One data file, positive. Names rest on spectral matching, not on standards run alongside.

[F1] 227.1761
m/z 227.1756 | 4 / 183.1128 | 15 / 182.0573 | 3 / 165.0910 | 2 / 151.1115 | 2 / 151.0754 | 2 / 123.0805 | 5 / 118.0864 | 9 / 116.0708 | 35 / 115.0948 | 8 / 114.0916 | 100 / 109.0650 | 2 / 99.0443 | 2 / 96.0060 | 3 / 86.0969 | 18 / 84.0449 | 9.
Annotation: Ion formula C12H23N2O2+; adduct and structure open. Class: Carboxylic acids and derivatives. Eluted at 68 s.
Peaks: 84.0449 C4H6NO+; 86.0969 C5H12N+; 114.0916 C6H12NO+; 116.0708 C5H10NO2+; 118.0864 C5H12NO2+; 183.1128 C9H15N2O2+ loss of C3H8; 227.1756 C12H23N2O2+ (precursor)

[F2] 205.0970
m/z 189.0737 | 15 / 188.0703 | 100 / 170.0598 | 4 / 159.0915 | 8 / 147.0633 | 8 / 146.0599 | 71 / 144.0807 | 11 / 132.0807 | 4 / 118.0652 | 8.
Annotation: C11H12N2O2, seen as [M+H]+. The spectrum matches Tryptophan, NC(Cc1c[nH]c2ccccc12)C(=O)O (MSI level 2). Alternative with the same formula: O=C(O)CNCc1c[nH]c2ccccc12. (Indoles and derivatives). Eluted at 69 s.
Peaks: 118.0652 C8H8N+ loss of C3H5NO2; 132.0807 C9H10N+ loss of C2H3NO2; 144.0807 C10H10N+ loss of CH3NO2; 146.0599 C9H8NO+ loss of C2H5NO; 159.0915 C10H11N2+ loss of CH2O2; 170.0598 C11H8NO+ loss of H2O + NH3; 188.0703 C11H10NO2+ loss of NH3

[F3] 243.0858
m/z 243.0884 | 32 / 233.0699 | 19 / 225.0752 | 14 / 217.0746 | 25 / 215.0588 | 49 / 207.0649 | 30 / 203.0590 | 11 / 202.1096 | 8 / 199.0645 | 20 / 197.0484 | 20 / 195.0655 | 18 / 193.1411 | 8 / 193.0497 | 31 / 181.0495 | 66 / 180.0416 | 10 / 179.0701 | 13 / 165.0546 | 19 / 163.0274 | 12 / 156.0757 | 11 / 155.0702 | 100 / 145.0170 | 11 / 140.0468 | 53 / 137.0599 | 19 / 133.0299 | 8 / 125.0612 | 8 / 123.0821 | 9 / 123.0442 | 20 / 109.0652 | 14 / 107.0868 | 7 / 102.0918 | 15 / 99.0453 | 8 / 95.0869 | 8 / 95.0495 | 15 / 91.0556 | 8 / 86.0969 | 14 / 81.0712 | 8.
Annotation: Best formula C11H14O6 as [M+H]+; not identified further. Eluted at 72 s.
Peaks: 95.0495 C6H7O+; 109.0652 C7H9O+; 123.0442 C7H7O2+; 137.0599 C8H9O2+; 140.0468 C7H8O3+•; 155.0702 C8H11O3+ loss of C3H4O3; 165.0546 C9H9O3+ loss of C2H6O3; 179.0701 C10H11O3+ loss of CH2O2 + H2O; 180.0416 C9H8O4+•; 181.0495 C9H9O4+ loss of C2H6O2; 193.0497 C10H9O4+ loss of CH6O2; 195.0655 C10H11O4+ loss of CH4O2; 207.0649 C11H11O4+ loss of 2 H2O; 225.0752 C11H13O5+ loss of H2O; 243.0884 C11H15O6+ (precursor)

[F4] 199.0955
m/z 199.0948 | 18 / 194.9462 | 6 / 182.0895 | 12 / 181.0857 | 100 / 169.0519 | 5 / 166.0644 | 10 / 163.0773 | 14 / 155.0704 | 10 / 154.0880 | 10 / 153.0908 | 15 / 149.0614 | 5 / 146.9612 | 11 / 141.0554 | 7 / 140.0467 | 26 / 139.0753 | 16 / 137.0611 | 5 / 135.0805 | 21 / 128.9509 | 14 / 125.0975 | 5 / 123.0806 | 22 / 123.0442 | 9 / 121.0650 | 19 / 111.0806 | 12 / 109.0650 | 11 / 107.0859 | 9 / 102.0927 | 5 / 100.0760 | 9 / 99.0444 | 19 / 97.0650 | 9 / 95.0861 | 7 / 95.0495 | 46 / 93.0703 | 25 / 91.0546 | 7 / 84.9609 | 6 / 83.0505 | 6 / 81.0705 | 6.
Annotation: Likely formula C10H14O4 ([M+H]+, ion C10H15O4+). Eluted at 72 s.
Peaks: 81.0705 C6H9+; 91.0546 C7H7+; 93.0703 C7H9+; 95.0495 C6H7O+; 95.0861 C7H11+; 97.0650 C6H9O+; 99.0444 C5H7O2+; 107.0859 C8H11+ loss of C2H4O4; 109.0650 C7H9O+ loss of C3H6O3; 111.0806 C7H11O+ loss of C3H4O3; 121.0650 C8H9O+ loss of C2H6O3; 123.0442 C7H7O2+ loss of C3H8O2; 135.0805 C9H11O+ loss of CH2O2 + H2O; 139.0753 C8H11O2+ loss of C2H4O2; 140.0467 C7H8O3+•; 141.0554 C7H9O3+ loss of C3H6O; 153.0908 C9H13O2+ loss of CH2O2; 155.0704 C8H11O3+ loss of C2H4O; 181.0857 C10H13O3+ loss of H2O; 199.0948 C10H15O4+ (precursor)

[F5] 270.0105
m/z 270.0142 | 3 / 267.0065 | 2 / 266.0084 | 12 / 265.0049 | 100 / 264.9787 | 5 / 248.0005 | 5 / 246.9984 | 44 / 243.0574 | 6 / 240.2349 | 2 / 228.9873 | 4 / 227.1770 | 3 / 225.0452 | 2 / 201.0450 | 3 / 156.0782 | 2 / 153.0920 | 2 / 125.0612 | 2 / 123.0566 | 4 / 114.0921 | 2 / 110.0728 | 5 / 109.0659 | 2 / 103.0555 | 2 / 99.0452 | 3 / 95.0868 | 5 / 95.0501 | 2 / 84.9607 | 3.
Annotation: Unassigned. Eluted at 74 s.

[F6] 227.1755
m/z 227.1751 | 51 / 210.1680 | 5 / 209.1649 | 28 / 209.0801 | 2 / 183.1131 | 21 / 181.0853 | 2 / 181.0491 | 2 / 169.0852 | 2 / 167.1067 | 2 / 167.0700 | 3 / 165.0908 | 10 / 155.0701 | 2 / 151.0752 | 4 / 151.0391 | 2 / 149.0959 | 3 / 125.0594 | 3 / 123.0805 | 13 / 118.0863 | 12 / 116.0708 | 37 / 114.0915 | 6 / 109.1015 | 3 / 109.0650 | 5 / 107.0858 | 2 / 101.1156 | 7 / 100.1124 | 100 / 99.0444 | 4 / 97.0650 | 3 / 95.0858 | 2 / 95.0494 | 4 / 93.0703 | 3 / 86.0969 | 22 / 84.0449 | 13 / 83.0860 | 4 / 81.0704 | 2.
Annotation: Ion formula C12H23N2O2+; adduct and structure open. Eluted at 74 s.
Peaks: 83.0860 C6H11+; 84.0449 C4H6NO+; 86.0969 C5H12N+; 95.0494 C6H7O+; 100.1124 C6H14N+; 109.0650 C7H9O+; 114.0915 C6H12NO+; 116.0708 C5H10NO2+; 118.0863 C5H12NO2+; 183.1131 C9H15N2O2+ loss of C3H8; 209.1649 C12H21N2O+ loss of H2O; 227.1751 C12H23N2O2+ (precursor)

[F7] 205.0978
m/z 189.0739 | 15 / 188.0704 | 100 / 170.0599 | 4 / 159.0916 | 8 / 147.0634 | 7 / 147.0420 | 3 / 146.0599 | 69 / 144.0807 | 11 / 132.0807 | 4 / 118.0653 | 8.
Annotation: Neutral formula C11H12N2O2 ([M+H]+); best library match Tryptophan, SMILES NC(Cc1c[nH]c2ccccc12)C(=O)O. The spectrum does not separate it from O=C(O)CNCc1c[nH]c2ccccc12. Belongs to Organoheterocyclic compounds > Indoles and derivatives. Eluted at 75 s.
Peaks: 118.0653 C8H8N+ loss of C3H5NO2; 132.0807 C9H10N+ loss of C2H3NO2; 144.0807 C10H10N+ loss of CH3NO2; 146.0599 C9H8NO+ loss of C2H5NO; 159.0916 C10H11N2+ loss of CH2O2; 170.0599 C11H8NO+ loss of H2O + NH3; 188.0704 C11H10NO2+ loss of NH3

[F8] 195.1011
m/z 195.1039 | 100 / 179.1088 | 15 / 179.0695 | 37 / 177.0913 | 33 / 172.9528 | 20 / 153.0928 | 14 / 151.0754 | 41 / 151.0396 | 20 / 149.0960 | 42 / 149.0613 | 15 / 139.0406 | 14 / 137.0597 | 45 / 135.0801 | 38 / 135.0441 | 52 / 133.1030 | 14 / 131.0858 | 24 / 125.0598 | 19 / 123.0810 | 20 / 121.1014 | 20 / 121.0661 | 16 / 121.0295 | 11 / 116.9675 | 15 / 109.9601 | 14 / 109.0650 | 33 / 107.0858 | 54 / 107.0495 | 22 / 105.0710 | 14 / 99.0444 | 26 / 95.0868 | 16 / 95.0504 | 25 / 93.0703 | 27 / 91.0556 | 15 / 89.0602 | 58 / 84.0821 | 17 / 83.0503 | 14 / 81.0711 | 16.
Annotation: No confident match or formula. Eluted at 75 s.

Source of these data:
Source: Homo sapiens
Acquired on: Q Exactive
Study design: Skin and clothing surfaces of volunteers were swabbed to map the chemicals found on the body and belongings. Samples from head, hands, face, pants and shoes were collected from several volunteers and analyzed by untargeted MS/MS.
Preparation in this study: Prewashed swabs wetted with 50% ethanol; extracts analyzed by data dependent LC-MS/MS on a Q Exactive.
Run details: material: skin and surface swab; extract: 50% ethanol swab
Project: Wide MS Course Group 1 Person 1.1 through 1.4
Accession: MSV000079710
